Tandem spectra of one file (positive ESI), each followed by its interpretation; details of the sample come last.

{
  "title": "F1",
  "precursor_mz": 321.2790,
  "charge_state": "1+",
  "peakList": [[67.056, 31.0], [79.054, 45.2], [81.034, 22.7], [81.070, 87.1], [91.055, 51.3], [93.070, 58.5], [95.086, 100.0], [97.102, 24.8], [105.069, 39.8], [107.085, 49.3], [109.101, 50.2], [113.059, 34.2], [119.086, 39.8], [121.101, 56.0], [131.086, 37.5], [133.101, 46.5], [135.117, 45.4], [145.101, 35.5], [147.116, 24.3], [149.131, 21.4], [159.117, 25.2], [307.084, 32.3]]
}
Ion formula C21H37O2+; adduct and structure open. Retention time: 400 s.

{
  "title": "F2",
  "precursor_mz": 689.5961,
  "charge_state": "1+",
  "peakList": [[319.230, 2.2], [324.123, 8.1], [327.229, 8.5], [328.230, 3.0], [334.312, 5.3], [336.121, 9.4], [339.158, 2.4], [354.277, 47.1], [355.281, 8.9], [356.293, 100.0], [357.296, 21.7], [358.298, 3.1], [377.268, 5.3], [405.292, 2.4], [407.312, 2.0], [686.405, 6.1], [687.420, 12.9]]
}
Ion formula C44H78N2NaO2+; adduct and structure open. This ion alone may not settle the call. Retention time: 430 s.

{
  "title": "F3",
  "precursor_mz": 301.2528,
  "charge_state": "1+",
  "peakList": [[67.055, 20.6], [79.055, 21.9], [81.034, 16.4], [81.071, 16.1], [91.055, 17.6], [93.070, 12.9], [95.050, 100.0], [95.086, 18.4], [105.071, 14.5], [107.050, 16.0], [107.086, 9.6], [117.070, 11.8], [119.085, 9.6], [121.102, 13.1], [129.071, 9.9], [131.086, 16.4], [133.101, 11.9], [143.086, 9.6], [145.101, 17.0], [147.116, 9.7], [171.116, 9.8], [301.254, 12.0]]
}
Ion formula C21H33O+; adduct and structure open. Retention time: 381 s.

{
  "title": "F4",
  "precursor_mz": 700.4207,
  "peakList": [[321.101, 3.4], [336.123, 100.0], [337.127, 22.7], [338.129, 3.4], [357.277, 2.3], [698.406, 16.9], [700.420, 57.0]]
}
No confident match or formula. Retention time: 480 s.

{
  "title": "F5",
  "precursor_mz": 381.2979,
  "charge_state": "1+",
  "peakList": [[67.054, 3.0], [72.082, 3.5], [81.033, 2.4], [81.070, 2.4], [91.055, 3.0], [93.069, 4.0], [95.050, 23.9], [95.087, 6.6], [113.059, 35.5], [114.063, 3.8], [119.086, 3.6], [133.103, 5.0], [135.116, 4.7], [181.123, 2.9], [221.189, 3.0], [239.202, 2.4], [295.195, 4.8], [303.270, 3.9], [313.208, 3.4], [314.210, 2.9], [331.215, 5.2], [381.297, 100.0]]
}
Ion C21H42NaO4+, likely [M+Na]+ of C21H42O4; structure open. This ion alone may not settle the call. Retention time: 416 s.

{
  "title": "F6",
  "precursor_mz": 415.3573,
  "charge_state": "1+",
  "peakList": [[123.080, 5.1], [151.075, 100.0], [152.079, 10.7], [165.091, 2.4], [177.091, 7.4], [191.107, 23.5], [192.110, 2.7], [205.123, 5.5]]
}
Tentative composition C28H47O2+. Likely class: Prenol lipids. Retention time: 434 s.

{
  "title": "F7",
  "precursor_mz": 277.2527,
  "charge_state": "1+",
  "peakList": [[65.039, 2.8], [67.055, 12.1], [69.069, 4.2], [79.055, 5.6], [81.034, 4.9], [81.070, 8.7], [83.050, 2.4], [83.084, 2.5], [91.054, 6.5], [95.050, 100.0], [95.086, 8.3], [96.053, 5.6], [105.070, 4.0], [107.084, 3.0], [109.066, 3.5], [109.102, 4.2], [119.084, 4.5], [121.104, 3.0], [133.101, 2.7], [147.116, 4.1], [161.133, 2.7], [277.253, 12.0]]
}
Ion formula C19H33O+; adduct and structure open. Retention time: 401 s.
Ranked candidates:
- 1-(furan-2-yl)pentadecan-1-ol, CCCCCCCCCCCCCCC(O)c1ccco1 as [M+H-H2O]+: 8%
- 2-[(E)-pentadec-1-enyl]furan, CCCCCCCCCCCCCC=Cc1ccco1 as [M+H]+: 6%
- none of these: 86%

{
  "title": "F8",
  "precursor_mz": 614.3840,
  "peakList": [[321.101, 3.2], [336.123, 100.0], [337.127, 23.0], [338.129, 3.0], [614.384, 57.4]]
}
Unassigned. Retention time: 433 s.

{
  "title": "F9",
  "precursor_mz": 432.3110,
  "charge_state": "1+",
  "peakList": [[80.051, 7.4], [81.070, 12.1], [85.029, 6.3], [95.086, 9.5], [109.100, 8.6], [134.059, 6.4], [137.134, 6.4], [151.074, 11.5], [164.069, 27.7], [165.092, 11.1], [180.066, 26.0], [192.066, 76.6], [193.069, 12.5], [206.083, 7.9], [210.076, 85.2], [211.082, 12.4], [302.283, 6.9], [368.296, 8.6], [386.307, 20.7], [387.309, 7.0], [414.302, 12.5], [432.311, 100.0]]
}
Ion formula C26H42NO4+; adduct and structure open. Retention time: 391 s.

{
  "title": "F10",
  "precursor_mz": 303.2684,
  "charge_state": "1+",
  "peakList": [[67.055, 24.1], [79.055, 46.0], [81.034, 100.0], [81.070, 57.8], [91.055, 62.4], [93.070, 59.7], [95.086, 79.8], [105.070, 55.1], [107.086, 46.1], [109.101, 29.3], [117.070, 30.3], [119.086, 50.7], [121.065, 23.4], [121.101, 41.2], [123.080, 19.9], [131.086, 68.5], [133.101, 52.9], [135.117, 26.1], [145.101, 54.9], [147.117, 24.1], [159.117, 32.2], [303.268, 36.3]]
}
Ion formula C21H35O+; adduct and structure open. Retention time: 397 s.

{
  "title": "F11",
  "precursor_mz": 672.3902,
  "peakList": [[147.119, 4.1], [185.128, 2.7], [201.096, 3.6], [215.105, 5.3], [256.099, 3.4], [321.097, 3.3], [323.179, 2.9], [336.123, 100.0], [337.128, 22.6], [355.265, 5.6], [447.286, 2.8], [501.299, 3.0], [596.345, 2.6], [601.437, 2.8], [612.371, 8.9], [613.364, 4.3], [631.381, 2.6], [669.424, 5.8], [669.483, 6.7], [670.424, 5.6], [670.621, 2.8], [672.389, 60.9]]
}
Unknown. Retention time: 470 s.

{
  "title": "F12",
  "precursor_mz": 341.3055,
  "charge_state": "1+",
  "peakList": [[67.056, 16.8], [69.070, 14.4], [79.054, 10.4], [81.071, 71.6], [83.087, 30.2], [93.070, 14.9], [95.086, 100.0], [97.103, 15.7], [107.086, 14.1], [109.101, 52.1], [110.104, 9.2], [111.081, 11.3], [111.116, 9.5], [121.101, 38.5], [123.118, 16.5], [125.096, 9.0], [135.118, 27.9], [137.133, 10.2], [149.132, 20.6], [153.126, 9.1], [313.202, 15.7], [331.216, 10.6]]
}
Ion formula C21H41O3+; adduct and structure open. Retention time: 416 s.

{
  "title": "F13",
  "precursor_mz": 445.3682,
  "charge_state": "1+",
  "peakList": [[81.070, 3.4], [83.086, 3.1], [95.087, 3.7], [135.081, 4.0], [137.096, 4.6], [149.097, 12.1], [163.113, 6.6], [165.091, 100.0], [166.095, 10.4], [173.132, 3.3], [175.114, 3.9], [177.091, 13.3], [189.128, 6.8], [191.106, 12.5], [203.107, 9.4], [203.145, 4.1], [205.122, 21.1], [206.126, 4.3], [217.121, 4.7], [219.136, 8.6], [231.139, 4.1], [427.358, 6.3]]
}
Ion formula C29H49O3+; adduct and structure open. Likely class: Prenol lipids. Retention time: 408 s.
Ranked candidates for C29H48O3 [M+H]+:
- Cc1c(C)c2c(c(C)c1O)CC(=O)C(C)(CCCC(C)CCCC(C)CCCC(C)C)O2: 7%
- Cc1c(C)c2c(c(C)c1O)CCC(C)(CCCC(C)CCCC(C)CCCC(C)C=O)O2 (in silico): 5%
- none of these: 88%

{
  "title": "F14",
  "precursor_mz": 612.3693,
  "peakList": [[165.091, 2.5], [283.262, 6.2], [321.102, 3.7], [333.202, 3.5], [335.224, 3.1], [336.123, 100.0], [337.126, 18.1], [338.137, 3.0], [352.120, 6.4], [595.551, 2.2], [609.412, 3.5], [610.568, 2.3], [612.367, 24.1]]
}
No confident match or formula. Retention time: 450 s.

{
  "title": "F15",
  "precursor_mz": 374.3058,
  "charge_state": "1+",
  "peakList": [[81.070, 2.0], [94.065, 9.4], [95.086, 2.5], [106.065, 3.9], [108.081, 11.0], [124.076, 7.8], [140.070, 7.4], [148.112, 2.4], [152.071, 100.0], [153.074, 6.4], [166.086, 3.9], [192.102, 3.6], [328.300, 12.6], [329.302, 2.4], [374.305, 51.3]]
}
Ion formula C24H40NO2+; adduct and structure open. Retention time: 441 s.

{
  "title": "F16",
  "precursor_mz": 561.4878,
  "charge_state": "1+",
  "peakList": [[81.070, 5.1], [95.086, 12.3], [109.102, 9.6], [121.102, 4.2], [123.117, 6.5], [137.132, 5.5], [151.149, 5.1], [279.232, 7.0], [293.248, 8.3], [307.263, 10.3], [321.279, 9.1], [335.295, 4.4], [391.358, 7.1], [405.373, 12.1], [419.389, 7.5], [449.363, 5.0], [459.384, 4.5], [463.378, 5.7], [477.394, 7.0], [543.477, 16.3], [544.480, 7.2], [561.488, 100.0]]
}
Ion formula C36H65O4+; adduct and structure open. Likely class: Fatty Acyls. Retention time: 400 s.

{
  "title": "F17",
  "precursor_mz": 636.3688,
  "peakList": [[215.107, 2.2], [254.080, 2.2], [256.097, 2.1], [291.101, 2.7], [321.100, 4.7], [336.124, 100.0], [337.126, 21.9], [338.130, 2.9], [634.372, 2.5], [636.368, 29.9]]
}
No confident match or formula. Retention time: 423 s.

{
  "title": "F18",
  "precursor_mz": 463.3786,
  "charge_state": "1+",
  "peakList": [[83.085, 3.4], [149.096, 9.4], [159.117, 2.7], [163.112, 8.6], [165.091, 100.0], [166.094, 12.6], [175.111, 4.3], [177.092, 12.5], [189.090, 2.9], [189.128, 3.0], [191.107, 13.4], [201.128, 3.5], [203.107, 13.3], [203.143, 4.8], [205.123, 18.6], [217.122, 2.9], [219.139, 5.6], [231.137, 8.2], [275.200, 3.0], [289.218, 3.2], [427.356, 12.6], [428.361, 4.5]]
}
Ion C29H51O4+, likely [M+H]+ of C29H50O4; structure open. Likely class: Prenol lipids. Retention time: 408 s.
Ranked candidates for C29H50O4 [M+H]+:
- Cc1c(C)c2c(c(C)c1O)CCC(C)(CCCC(C)CCCC(C)(O)CCCC(C)(C)O)O2: 22%
- Cc1c(C)c2c(c(C)c1O)CCC(C)(CCCC(C)CC(O)CC(C)CCCC(C)(C)O)O2: 5%
- CC1=C(C)C(=O)C(CCC(C)(O)CCCC(C)CCCC(C)CCCC(C)CO)=C(C)C1=O: 4%
- none of these: 69%

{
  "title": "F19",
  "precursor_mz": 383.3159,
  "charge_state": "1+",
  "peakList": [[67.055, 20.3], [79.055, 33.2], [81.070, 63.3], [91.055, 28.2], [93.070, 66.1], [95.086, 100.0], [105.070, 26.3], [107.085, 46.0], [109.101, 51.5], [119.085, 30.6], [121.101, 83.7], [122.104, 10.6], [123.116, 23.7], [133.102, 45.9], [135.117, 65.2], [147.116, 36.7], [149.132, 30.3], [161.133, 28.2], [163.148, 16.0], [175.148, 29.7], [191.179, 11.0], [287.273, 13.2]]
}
Ion C23H43O4+, likely [M+H]+ of C23H42O4; structure open. Retention time: 393 s.

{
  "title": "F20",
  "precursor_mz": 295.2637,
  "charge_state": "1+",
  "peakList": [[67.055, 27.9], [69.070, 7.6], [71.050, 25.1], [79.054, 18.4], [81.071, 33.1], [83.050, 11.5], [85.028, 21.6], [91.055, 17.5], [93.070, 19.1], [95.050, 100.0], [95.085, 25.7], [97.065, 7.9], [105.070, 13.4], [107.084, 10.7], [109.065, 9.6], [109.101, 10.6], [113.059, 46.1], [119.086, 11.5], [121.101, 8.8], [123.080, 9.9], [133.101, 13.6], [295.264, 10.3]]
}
Ion formula C19H35O2+; adduct and structure open. Retention time: 402 s.

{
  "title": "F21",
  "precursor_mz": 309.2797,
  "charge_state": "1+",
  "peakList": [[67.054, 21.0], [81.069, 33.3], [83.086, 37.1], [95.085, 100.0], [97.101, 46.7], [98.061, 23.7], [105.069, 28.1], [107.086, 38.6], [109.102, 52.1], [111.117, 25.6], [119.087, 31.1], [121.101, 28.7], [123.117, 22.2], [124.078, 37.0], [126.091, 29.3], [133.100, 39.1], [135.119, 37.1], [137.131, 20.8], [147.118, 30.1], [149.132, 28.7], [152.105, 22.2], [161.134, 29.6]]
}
Ion formula C20H37O2+; adduct and structure open. Retention time: 438 s.

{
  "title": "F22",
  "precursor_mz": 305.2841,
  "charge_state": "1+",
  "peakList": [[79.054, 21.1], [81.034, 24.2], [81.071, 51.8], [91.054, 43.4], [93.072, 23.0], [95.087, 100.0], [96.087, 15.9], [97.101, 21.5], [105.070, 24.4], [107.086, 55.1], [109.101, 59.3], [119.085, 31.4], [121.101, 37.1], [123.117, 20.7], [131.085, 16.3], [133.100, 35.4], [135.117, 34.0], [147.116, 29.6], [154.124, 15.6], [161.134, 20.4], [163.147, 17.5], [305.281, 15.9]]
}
Ion formula C21H37O+; adduct and structure open. Retention time: 392 s.

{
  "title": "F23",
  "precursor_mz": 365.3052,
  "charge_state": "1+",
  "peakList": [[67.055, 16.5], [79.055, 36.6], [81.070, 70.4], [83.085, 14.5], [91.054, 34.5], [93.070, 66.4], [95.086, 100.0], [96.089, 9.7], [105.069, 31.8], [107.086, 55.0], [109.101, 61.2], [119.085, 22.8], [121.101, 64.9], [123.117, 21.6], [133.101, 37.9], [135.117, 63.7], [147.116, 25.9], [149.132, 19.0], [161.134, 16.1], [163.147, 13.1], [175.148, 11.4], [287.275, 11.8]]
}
Ion formula C23H41O3+; adduct and structure open. Retention time: 392 s.

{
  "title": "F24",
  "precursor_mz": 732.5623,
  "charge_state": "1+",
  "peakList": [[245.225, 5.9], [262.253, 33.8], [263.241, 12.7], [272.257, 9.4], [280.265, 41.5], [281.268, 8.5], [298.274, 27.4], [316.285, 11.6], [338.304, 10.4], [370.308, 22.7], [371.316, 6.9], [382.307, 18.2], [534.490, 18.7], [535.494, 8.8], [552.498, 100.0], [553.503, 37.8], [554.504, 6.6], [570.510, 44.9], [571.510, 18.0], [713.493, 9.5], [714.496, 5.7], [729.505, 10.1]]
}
Ion C40H78NO10+, likely [M+H]+ of C40H77NO10; structure open. Likely class: Sphingolipids. Retention time: 472 s.

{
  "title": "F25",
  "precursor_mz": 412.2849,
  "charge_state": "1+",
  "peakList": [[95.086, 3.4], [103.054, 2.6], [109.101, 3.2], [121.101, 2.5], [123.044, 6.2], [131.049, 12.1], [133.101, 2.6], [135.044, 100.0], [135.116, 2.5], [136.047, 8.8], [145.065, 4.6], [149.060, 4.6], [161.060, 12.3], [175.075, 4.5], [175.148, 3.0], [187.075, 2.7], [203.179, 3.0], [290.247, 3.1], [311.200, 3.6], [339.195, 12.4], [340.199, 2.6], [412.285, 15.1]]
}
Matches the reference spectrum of Brachystamide b. Formula C26H37NO3, ion [M+H]+, structure CC(C)CNC(=O)C=CC=CCCCCCCCCC=Cc1ccc2c(c1)OCO2. Branching and double-bond position are not determined by this spectrum. Retention time: 396 s.
